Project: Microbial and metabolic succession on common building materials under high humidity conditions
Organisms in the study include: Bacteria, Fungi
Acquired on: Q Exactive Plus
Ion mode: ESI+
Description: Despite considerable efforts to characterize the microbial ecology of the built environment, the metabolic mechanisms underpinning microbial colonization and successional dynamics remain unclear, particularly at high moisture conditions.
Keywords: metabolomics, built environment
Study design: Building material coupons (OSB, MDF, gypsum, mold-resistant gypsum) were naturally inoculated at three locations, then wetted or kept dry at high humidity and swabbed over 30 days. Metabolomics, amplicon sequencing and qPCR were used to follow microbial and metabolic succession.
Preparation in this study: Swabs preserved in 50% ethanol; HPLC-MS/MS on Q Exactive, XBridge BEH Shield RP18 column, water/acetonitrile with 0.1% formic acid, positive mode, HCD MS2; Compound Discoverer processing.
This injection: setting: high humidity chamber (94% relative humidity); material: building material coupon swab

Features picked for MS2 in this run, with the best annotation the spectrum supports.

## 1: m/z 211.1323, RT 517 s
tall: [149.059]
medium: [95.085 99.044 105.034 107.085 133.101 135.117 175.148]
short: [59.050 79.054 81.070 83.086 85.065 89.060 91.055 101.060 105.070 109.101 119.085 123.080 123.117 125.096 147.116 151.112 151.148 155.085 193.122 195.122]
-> Ion formula C12H19O3+; adduct and structure open. (p = 1.00).
Fragment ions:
- 193.122 = C12H17O2+ (H2O lost)
- 151.112 = C10H15O+ (C2H4O2 lost)
- 149.059 = C9H9O2+ (C3H10O lost)
- 147.116 = C11H15+ (CH2O2 + H2O lost)
- 135.117 = C10H15+ (C2H4O3 lost)
- 133.101 = C10H13+ (C2H6O3 lost)
- 125.096 = C8H13O+ (C4H6O2 lost)
- 123.117 = C9H15+ (C3H4O3 lost)
- 123.080 = C8H11O+ (C4H8O2 lost)
- 119.085 = C9H11+ (C3H8O3 lost)
- 109.101 = C8H13+ (C4H6O3 lost)
- 107.085 = C8H11+ (C4H8O3 lost)
- 105.070 = C8H9+ (C4H10O3 lost)
- 105.034 = C7H5O+ (C5H14O2 lost)
- 101.060 = C5H9O2+ (C7H10O lost)
- 99.044 = C5H7O2+ (C7H12O lost)
- 95.085 = C7H11+ (C5H8O3 lost)
- 91.055 = C7H7+ (C5H12O3 lost)
- 85.065 = C5H9O+ (C7H10O2 lost)
- 83.086 = C6H11+ (C6H8O3 lost)
- 81.070 = C6H9+ (C6H10O3 lost)
- 79.054 = C6H7+ (C6H12O3 lost)
- 59.050 = C3H7O+ (C9H12O2 lost)

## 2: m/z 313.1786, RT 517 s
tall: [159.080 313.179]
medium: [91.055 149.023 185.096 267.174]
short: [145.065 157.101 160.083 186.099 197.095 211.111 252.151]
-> Ion formula C20H25O3+; adduct and structure open. (p = 1.00).
Fragment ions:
- 313.179 = precursor
- 267.174 = C19H23O+ (CH2O2 lost)
- 211.111 = C15H15O+ (C5H10O2 lost)
- 197.095 = C14H13O+ (C6H12O2 lost)
- 185.096 = C13H13O+ (C7H12O2 lost)
- 159.080 = C11H11O+ (C9H14O2 lost)
- 157.101 = C12H13+ (C8H12O3 lost)
- 149.023 = C8H5O3+ (C12H20 lost)
- 145.065 = C10H9O+ (C10H16O2 lost)
- 91.055 = C7H7+

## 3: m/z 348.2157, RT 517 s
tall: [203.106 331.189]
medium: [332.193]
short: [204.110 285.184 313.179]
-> C20H30NO4+; most likely C20H26O4 as [M+NH4]+. No structure assigned. Class: Prenol lipids. (p = 0.99).
Fragment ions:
- 331.189 = C20H27O4+ (NH3 lost)
- 313.179 = C20H25O3+ (H2O + NH3 lost)
- 285.184 = C19H25O2+ (CH5NO2 lost)
- 203.106 = C13H15O2+ (C7H15NO2 lost)
Possible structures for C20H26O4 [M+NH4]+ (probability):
- 15-Hydroxy-7-oxodehydroabietic acid, CC(C)(O)c1ccc2c(c1)C(=O)CC1C(C)(C(=O)O)CCCC21C: 0.17
- something else: 0.83

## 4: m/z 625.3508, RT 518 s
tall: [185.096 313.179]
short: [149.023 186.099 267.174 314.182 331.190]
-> Ion formula C40H49O6+; adduct and structure open. (p = 0.97).
Fragment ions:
- 331.190 = C20H27O4+
- 313.179 = C20H25O3+
- 267.174 = C19H23O+
- 185.096 = C13H13O+
- 149.023 = C8H5O3+

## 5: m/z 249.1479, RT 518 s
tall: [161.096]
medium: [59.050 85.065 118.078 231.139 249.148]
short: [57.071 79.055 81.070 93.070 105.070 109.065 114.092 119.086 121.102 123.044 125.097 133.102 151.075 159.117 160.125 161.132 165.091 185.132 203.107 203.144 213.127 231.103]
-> Ion formula C15H21O3+; adduct and structure open. (p = 1.00).
Fragment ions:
- 249.148 = precursor
- 231.139 = C15H19O2+ (H2O lost)
- 213.127 = C15H17O+ (2 H2O lost)
- 203.144 = C14H19O+ (CH2O2 lost)
- 203.107 = C13H15O2+ (C2H6O lost)
- 185.132 = C14H17+ (CH2O2 + H2O lost)
- 165.091 = C10H13O2+ (C5H8O lost)
- 161.132 = C12H17+ (C3H4O3 lost)
- 161.096 = C11H13O+ (C4H8O2 lost)
- 159.117 = C12H15+ (C3H6O3 lost)
- 151.075 = C9H11O2+ (C6H10O lost)
- 133.102 = C10H13+ (C5H8O3 lost)
- 125.097 = C8H13O+ (C7H8O2 lost)
- 123.044 = C7H7O2+ (C8H14O lost)
- 121.102 = C9H13+ (C6H8O3 lost)
- 119.086 = C9H11+ (C6H10O3 lost)
- 118.078 = C9H10+•
- 109.065 = C7H9O+ (C8H12O2 lost)
- 105.070 = C8H9+ (C7H12O3 lost)
- 93.070 = C7H9+ (C8H12O3 lost)
- 85.065 = C5H9O+ (C10H12O2 lost)
- 81.070 = C6H9+ (C9H12O3 lost)
- 79.055 = C6H7+ (C9H14O3 lost)
- 59.050 = C3H7O+ (C12H14O2 lost)
- 57.071 = C4H9+ (C11H12O3 lost)

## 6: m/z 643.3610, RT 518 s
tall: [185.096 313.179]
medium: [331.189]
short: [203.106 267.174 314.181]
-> Ion formula C40H51O7+; adduct and structure open. This ion alone may not settle the call. (p = 0.95).
Fragment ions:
- 331.189 = C20H27O4+
- 313.179 = C20H25O3+
- 267.174 = C19H23O+
- 203.106 = C13H15O2+
- 185.096 = C13H13O+

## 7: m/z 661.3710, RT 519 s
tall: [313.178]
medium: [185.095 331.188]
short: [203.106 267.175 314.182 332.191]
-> Ion formula C40H53O8+; adduct and structure open. (p = 0.97).
Fragment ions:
- 313.178 = C20H25O3+
- 267.175 = C19H23O+
- 203.106 = C13H15O2+
- 185.095 = C13H13O+

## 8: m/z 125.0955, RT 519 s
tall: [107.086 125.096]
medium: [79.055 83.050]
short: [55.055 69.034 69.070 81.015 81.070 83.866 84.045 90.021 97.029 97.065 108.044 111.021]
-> Ion formula C8H13O+; adduct and structure open. (p = 1.00).
Fragment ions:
- 125.096 = precursor
- 107.086 = C8H11+ (H2O lost)
- 97.065 = C6H9O+ (C2H4 lost)
- 83.050 = C5H7O+ (C3H6 lost)
- 81.070 = C6H9+ (C2H4O lost)
- 79.055 = C6H7+ (C2H6O lost)
- 69.070 = C5H9+ (C3H4O lost)
- 69.034 = C4H5O+ (C4H8 lost)
- 55.055 = C4H7+ (C4H6O lost)

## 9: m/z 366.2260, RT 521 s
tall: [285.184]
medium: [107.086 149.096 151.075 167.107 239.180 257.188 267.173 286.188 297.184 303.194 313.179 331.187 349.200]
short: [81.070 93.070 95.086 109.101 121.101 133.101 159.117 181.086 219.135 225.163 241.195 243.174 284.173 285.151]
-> C20H32NO5+; most likely C20H28O5 as [M+NH4]+. No structure assigned. (p = 0.95).
Fragment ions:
- 349.200 = C20H29O5+ (NH3 lost)
- 313.179 = C20H25O3+ (2 H2O + NH3 lost)
- 303.194 = C19H27O3+ (CH5NO2 lost)
- 285.184 = C19H25O2+ (CH7NO3 lost)
- 267.173 = C19H23O+ (CH9NO4 lost)
- 243.174 = C17H23O+ (C3H9NO4 lost)
- 241.195 = C18H25+ (C2H7NO5 lost)
- 239.180 = C18H23+ (C2H9NO5 lost)
- 225.163 = C17H21+ (C3H11NO5 lost)
- 181.086 = C10H13O3+ (C10H19NO2 lost)
- 167.107 = C10H15O2+ (C10H17NO3 lost)
- 159.117 = C12H15+
- 151.075 = C9H11O2+
- 149.096 = C10H13O+
- 133.101 = C10H13+
- 121.101 = C9H13+
- 109.101 = C8H13+
- 107.086 = C8H11+
- 95.086 = C7H11+
- 93.070 = C7H9+
- 81.070 = C6H9+

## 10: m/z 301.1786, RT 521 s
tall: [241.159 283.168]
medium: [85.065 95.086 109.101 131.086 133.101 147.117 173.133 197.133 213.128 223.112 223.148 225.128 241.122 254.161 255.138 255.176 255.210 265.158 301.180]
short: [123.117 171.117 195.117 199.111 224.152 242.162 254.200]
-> Ion formula C19H25O3+; adduct and structure open. (p = 1.00).
Fragment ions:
- 301.180 = precursor
- 283.168 = C19H23O2+ (H2O lost)
- 265.158 = C19H21O+ (2 H2O lost)
- 255.138 = C17H19O2+ (C2H6O lost)
- 241.159 = C17H21O+ (C2H4O2 lost)
- 241.122 = C16H17O2+ (C3H8O lost)
- 223.148 = C17H19+ (C2H6O3 lost)
- 223.112 = C16H15O+ (C3H10O2 lost)
- 213.128 = C15H17O+ (C4H8O2 lost)
- 199.111 = C14H15O+ (C5H10O2 lost)
- 197.133 = C15H17+ (C4H8O3 lost)
- 195.117 = C15H15+ (C4H10O3 lost)
- 173.133 = C13H17+ (C6H8O3 lost)
- 171.117 = C13H15+ (C6H10O3 lost)
- 147.117 = C11H15+ (C8H10O3 lost)
- 133.101 = C10H13+ (C9H12O3 lost)
- 131.086 = C10H11+ (C9H14O3 lost)
- 123.117 = C9H15+ (C10H10O3 lost)
- 109.101 = C8H13+ (C11H12O3 lost)
- 95.086 = C7H11+
- 85.065 = C5H9O+

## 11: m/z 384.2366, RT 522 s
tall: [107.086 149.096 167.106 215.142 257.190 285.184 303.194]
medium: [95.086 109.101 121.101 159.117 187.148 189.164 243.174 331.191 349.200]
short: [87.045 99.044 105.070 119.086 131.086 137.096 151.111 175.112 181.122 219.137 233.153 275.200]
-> C20H34NO6+; most likely C20H30O6 as [M+NH4]+. No structure assigned. (p = 0.95).
Fragment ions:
- 349.200 = C20H29O5+ (H2O + NH3 lost)
- 331.191 = C20H27O4+ (2 H2O + NH3 lost)
- 303.194 = C19H27O3+ (CH7NO3 lost)
- 285.184 = C19H25O2+ (CH9NO4 lost)
- 275.200 = C18H27O2+ (C2H7NO4 lost)
- 257.190 = C18H25O+ (C2H9NO5 lost)
- 243.174 = C17H23O+ (C3H11NO5 lost)
- 233.153 = C15H21O2+ (C5H13NO4 lost)
- 219.137 = C14H19O2+ (C6H15NO4 lost)
- 189.164 = C14H21+ (C6H13NO6 lost)
- 187.148 = C14H19+ (C6H15NO6 lost)
- 181.122 = C11H17O2+
- 175.112 = C12H15O+
- 167.106 = C10H15O2+
- 159.117 = C12H15+
- 149.096 = C10H13O+
- 137.096 = C9H13O+
- 131.086 = C10H11+
- 121.101 = C9H13+
- 119.086 = C9H11+
- 109.101 = C8H13+
- 107.086 = C8H11+
- 105.070 = C8H9+
- 99.044 = C5H7O2+
- 95.086 = C7H11+
- 87.045 = C4H7O2+

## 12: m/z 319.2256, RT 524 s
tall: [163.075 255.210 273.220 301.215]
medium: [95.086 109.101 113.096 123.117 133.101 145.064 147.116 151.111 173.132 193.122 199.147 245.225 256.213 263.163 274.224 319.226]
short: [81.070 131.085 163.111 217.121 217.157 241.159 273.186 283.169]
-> Ion formula C20H31O3+; adduct and structure open. (p = 1.00).
Fragment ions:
- 319.226 = precursor
- 273.220 = C19H29O+ (CH2O2 lost)
- 273.186 = C18H25O2+ (C2H6O lost)
- 263.163 = C16H23O3+ (C4H8 lost)
- 255.210 = C19H27+ (CH2O2 + H2O lost)
- 241.159 = C17H21O+ (C3H10O2 lost)
- 217.121 = C14H17O2+ (C6H14O lost)
- 199.147 = C15H19+ (C5H12O3 lost)
- 193.122 = C12H17O2+ (C8H14O lost)
- 173.132 = C13H17+ (C7H14O3 lost)
- 163.111 = C11H15O+ (C9H16O2 lost)
- 163.075 = C10H11O2+ (C10H20O lost)
- 151.111 = C10H15O+ (C10H16O2 lost)
- 147.116 = C11H15+ (C9H16O3 lost)
- 145.064 = C10H9O+ (C10H22O2 lost)
- 133.101 = C10H13+ (C10H18O3 lost)
- 131.085 = C10H11+ (C10H20O3 lost)
- 123.117 = C9H15+ (C11H16O3 lost)
- 113.096 = C7H13O+
- 109.101 = C8H13+
- 95.086 = C7H11+
- 81.070 = C6H9+

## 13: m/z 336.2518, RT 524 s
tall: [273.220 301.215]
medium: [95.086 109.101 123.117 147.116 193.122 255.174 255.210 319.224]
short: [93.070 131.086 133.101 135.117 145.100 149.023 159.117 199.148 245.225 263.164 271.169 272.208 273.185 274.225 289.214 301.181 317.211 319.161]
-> Ion formula C20H34NO3+; adduct and structure open. Class: Prenol lipids. (p = 1.00).
Fragment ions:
- 301.215 = C20H29O2+ (H2O + NH3 lost)
- 273.220 = C19H29O+ (CH5NO2 lost)
- 273.185 = C18H25O2+ (C2H9NO lost)
- 263.164 = C16H23O3+ (C4H11N lost)
- 255.210 = C19H27+ (CH7NO3 lost)
- 255.174 = C18H23O+ (C2H11NO2 lost)
- 245.225 = C18H29+ (C2H5NO3 lost)
- 193.122 = C12H17O2+ (C8H17NO lost)
- 159.117 = C12H15+ (C8H19NO3 lost)
- 149.023 = C8H5O3+ (C12H29N lost)
- 147.116 = C11H15+ (C9H19NO3 lost)
- 145.100 = C11H13+ (C9H21NO3 lost)
- 135.117 = C10H15+
- 133.101 = C10H13+
- 131.086 = C10H11+
- 123.117 = C9H15+
- 109.101 = C8H13+
- 95.086 = C7H11+
- 93.070 = C7H9+

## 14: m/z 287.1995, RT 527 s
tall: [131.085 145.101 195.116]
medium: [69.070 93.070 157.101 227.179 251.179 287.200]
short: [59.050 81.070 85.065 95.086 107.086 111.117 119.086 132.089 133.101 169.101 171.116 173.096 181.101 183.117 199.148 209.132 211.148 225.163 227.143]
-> Ion formula C19H27O2+; adduct and structure open. (p = 0.99).
Fragment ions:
- 287.200 = precursor
- 251.179 = C19H23+ (2 H2O lost)
- 227.179 = C17H23+ (C2H4O2 lost)
- 227.143 = C16H19O+ (C3H8O lost)
- 225.163 = C17H21+ (C2H6O2 lost)
- 211.148 = C16H19+ (C3H8O2 lost)
- 209.132 = C16H17+ (C3H10O2 lost)
- 199.148 = C15H19+ (C4H8O2 lost)
- 183.117 = C14H15+ (C5H12O2 lost)
- 173.096 = C12H13O+ (C7H14O lost)
- 171.116 = C13H15+ (C6H12O2 lost)
- 169.101 = C13H13+ (C6H14O2 lost)
- 157.101 = C12H13+ (C7H14O2 lost)
- 145.101 = C11H13+ (C8H14O2 lost)
- 133.101 = C10H13+ (C9H14O2 lost)
- 131.085 = C10H11+ (C9H16O2 lost)
- 119.086 = C9H11+ (C10H16O2 lost)
- 111.117 = C8H15+ (C11H12O2 lost)
- 107.086 = C8H11+ (C11H16O2 lost)
- 95.086 = C7H11+ (C12H16O2 lost)
- 93.070 = C7H9+ (C12H18O2 lost)
- 85.065 = C5H9O+
- 81.070 = C6H9+
- 69.070 = C5H9+
- 59.050 = C3H7O+

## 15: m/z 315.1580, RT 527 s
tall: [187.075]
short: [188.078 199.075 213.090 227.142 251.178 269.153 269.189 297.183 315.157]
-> Ion formula C19H23O4+; adduct and structure open. (p = 0.99).
Fragment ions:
- 315.157 = precursor
- 269.153 = C18H21O2+ (CH2O2 lost)
- 227.142 = C16H19O+ (C3H4O3 lost)
- 213.090 = C14H13O2+ (C5H10O2 lost)
- 199.075 = C13H11O2+ (C6H12O2 lost)
- 187.075 = C12H11O2+ (C7H12O2 lost)

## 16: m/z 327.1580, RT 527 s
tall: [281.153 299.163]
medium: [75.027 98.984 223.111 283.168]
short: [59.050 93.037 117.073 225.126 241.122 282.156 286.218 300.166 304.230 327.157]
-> Ion formula C20H23O4+; adduct and structure open. (p = 0.99).
Fragment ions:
- 327.157 = precursor
- 299.163 = C19H23O3+ (CO lost)
- 283.168 = C19H23O2+ (CO2 lost)
- 281.153 = C19H21O2+ (CH2O2 lost)
- 241.122 = C16H17O2+ (C4H6O2 lost)
- 225.126 = C16H17O+ (C4H6O3 lost)
- 223.111 = C16H15O+ (C4H8O3 lost)
- 59.050 = C3H7O+
Possible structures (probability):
- CC12CCCC3(C)C1=C(OC2=O)C(=O)c1cc(C(C)(C)O)ccc13 as [M+H]+: 0.32
- Cc1cc(=O)c(C)c2c3c1CC1C4CC(C)C(CC2)(C(=O)O4)C31O as [M+H]+: 0.05
- Cc1c2c3c(cc(=O)c1C)CCC14C(=O)OC(CC1C)C(C2)C34O as [M+H]+: 0.05
- CC1(C(=O)O)CCCC2(C)C1=C(O)C(=O)c1cc(C(C)(C)O)ccc12 as [M+H-H2O]+: 0.04
- something else: 0.54

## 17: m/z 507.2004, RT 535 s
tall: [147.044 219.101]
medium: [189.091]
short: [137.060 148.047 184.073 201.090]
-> Level 3: C29H30O8 | [M+H]+ | Lariciresinol p-coumarate or isomer | COc1cc(CC2COC(c3ccc(O)c(OC)c3)C2COC(=O)C=Cc2ccc(O)cc2)ccc1O. Compound class: Lignans, neolignans and related compounds / Furanoid lignans.
Fragment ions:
- 219.101 = C13H15O3+
- 201.090 = C13H13O2+
- 189.091 = C12H13O2+
- 147.044 = C9H7O2+
- 137.060 = C8H9O2+

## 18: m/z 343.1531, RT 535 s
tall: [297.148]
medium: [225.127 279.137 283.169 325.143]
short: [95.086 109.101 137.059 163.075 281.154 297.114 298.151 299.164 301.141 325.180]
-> Ion formula C20H23O5+; adduct and structure open. (p = 0.99).
Fragment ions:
- 325.143 = C20H21O4+ (H2O lost)
- 299.164 = C19H23O3+ (CO2 lost)
- 297.148 = C19H21O3+ (CH2O2 lost)
- 281.154 = C19H21O2+ (CH2O3 lost)
- 279.137 = C19H19O2+ (CH2O2 + H2O lost)
- 225.127 = C16H17O+ (C4H6O4 lost)
- 163.075 = C10H11O2+ (C10H12O3 lost)
- 137.059 = C8H9O2+
- 109.101 = C8H13+
- 95.086 = C7H11+

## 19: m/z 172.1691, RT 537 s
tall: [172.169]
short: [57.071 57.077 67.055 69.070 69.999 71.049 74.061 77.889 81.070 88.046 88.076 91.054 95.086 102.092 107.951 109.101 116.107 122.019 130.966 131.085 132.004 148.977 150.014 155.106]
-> C10H22NO+; most likely C10H21NO as [M+H]+. No structure assigned. (p = 0.95).
Fragment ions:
- 172.169 = precursor
- 116.107 = C6H14NO+ (C4H8 lost)
- 109.101 = C8H13+ (C2H9NO lost)
- 102.092 = C5H12NO+ (C5H10 lost)
- 95.086 = C7H11+ (C3H11NO lost)
- 88.076 = C4H10NO+ (C6H12 lost)
- 81.070 = C6H9+ (C4H13NO lost)
- 74.061 = C3H8NO+ (C7H14 lost)
- 71.049 = C4H7O+ (C6H15N lost)
- 69.070 = C5H9+ (C5H13NO lost)
- 67.055 = C5H7+ (C5H15NO lost)
- 57.071 = C4H9+ (C6H13NO lost)
Possible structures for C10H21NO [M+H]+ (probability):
- Decanamide, CCCCCCCCCC(N)=O: 0.19
- N,N-Dimethyloctanamide, CCCCCCCC(=O)N(C)C: 0.08
- something else: 0.73

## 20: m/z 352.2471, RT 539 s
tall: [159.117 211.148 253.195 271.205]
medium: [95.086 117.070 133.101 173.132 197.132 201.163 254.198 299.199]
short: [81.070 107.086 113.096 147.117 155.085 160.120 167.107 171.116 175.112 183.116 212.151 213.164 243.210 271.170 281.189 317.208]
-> C20H34NO4+; most likely C20H30O4 as [M+NH4]+. No structure assigned. (p = 0.96).
Fragment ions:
- 299.199 = C20H27O2+ (2 H2O + NH3 lost)
- 281.189 = C20H25O+ (H9NO3 lost)
- 271.205 = C19H27O+ (CH7NO3 lost)
- 271.170 = C18H23O2+ (C2H11NO2 lost)
- 253.195 = C19H25+ (CH9NO4 lost)
- 243.210 = C18H27+ (C2H7NO4 lost)
- 201.163 = C15H21+ (C5H13NO4 lost)
- 183.116 = C14H15+ (C6H19NO4 lost)
- 175.112 = C12H15O+ (C8H19NO3 lost)
- 173.132 = C13H17+ (C7H17NO4 lost)
- 171.116 = C13H15+ (C7H19NO4 lost)
- 167.107 = C10H15O2+ (C10H19NO2 lost)
- 159.117 = C12H15+ (C8H19NO4 lost)
- 155.085 = C12H11+ (C8H23NO4 lost)
- 147.117 = C11H15+
- 133.101 = C10H13+
- 117.070 = C9H9+
- 113.096 = C7H13O+
- 107.086 = C8H11+
- 95.086 = C7H11+
- 81.070 = C6H9+
